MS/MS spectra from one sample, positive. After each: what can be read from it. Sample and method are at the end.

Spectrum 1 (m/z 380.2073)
{"mzs": [69.070,73.065,299.164,303.159,317.175,327.159,345.170,363.142,363.181,380.209], "intensities": [22,20,40,20,39,37,100,32,93,41], "assignment": ["C5H9+","C4H9O+","C19H23O3+ (CH7NO3 lost)","C18H23O4+ (C2H7NO2 lost)","C19H25O4+ (CH5NO2 lost)","C20H23O4+ (2 H2O + NH3 lost)","C20H25O5+ (H2O + NH3 lost)","","C20H27O6+ (NH3 lost)","C20H30NO6+ (precursor)"]}
Result: Likely formula C20H26O6 ([M+NH4]+, ion C20H30NO6+). Confidence 0.96. RT 5.8 min.

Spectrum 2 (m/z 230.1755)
{"mzs": [109.101,119.086,121.101,123.080,135.117,137.096,149.132,177.127,195.138,213.148], "intensities": [5,4,12,12,9,15,13,27,100,19], "assignment": ["C8H13+","","","","C10H15+ (C2H9NO3 lost)","C9H13O+ (C3H11NO2 lost)","C11H17+ (CH7NO3 lost)","C12H17O+ (2 H2O + NH3 lost)","C12H19O2+ (H2O + NH3 lost)","C12H21O3+ (NH3 lost)"]}
Result: Likely formula C12H20O3 ([M+NH4]+, ion C12H24NO3+). Likely class: Lactones. Confidence 0.96. RT 5.9 min.

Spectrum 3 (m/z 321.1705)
{"mzs": [91.054,107.086,109.065,123.081,257.153,261.148,275.164,285.148,303.159,321.169], "intensities": [14,13,12,15,23,17,21,19,48,100], "assignment": ["C7H7+","C8H11+","C7H9O+","","C17H21O2+ (CH2O2 + H2O lost)","C16H21O3+ (C2H4O2 lost)","C17H23O3+ (CH2O2 lost)","C18H21O3+ (2 H2O lost)","C18H23O4+ (H2O lost)","C18H25O5+ (precursor)"]}
Result: Likely formula C18H24O5 ([M+H]+, ion C18H25O5+). Confidence 0.88. RT 5.9 min.

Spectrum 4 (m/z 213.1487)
{"mzs": [97.065,111.081,119.086,133.101,135.117,137.096,149.132,159.117,177.127,195.138], "intensities": [22,31,76,22,48,25,29,30,79,100], "assignment": ["","C7H11O+","C9H11+ (C3H10O3 lost)","C10H13+ (C2H8O3 lost)","C10H15+ (C2H6O3 lost)","C9H13O+ (C3H8O2 lost)","C11H17+ (CH2O2 + H2O lost)","C12H15+ (3 H2O lost)","C12H17O+ (2 H2O lost)","C12H19O2+ (H2O lost)"]}
Result: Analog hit: Loliolide | CC1(C)CC(O)CC2(C)OC(=O)C=C12 | [M+H]+ | delta +16.0313 | +CH4. That gives C12H20O3 ([M+H]+). The scaffold is a hypothesis. RT 5.9 min.

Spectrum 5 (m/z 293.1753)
{"mzs": [95.086,107.086,121.101,123.080,125.060,265.180,275.129,275.164,275.200,293.176], "intensities": [30,30,30,43,31,41,40,100,33,90], "assignment": ["C7H11+","C8H11+","","","C7H9O2+","C16H25O3+ (CO lost)","","C17H23O3+ (H2O lost)","","C17H25O4+ (precursor)"]}
Result: The ion is C17H25O4+. Confidence 0.99. RT 5.9 min.

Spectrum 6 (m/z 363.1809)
{"mzs": [97.065,109.065,155.107,285.149,299.165,303.159,317.174,327.160,345.170,363.181], "intensities": [21,22,20,19,48,25,38,43,81,100], "assignment": ["C6H9O+","C7H9O+","C9H15O2+","C18H21O3+ (C2H6O3 lost)","C19H23O3+ (CH2O2 + H2O lost)","C18H23O4+ (C2H4O2 lost)","C19H25O4+ (CH2O2 lost)","C20H23O4+ (2 H2O lost)","C20H25O5+ (H2O lost)","C20H27O6+ (precursor)"]}
Result: The ion is C20H27O6+. Confidence 1.00. RT 5.8 min.

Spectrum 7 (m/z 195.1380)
{"mzs": [93.070,107.086,121.101,123.080,135.117,137.096,149.132,159.117,177.127,195.137], "intensities": [24,22,56,100,64,86,31,16,72,98], "assignment": ["C7H9+","C8H11+ (C4H8O2 lost)","","","C10H15+ (C2H4O2 lost)","C9H13O+ (C3H6O lost)","C11H17+ (CH2O2 lost)","C12H15+ (2 H2O lost)","C12H17O+ (H2O lost)","C12H19O2+ (precursor)"]}
Result: The ion is C12H19O2+. Confidence 1.00. RT 5.9 min.

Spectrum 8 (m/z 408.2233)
{"mzs": [57.034,95.086,97.065,99.044,101.060,109.065,113.060,115.076,373.165,391.175], "intensities": [28,29,100,40,52,33,45,41,33,39], "assignment": ["C3H5O+","C7H11+","C6H9O+","C5H7O2+","C5H9O2+","C7H9O+","C6H9O2+","C6H11O2+","",""]}
Result: Likely formula C18H30O9 ([M+NH4]+, ion C18H34NO9+). Confidence 0.96. RT 5.9 min.

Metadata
Source given for the study: environmental samples
Instrument: Q Exactive
Run details: setting: pier surface seawater; method: positive mode, MS2 DDA, Q Exactive; extract: solid phase extraction (PPL); material: surface seawater dissolved organic matter
Study: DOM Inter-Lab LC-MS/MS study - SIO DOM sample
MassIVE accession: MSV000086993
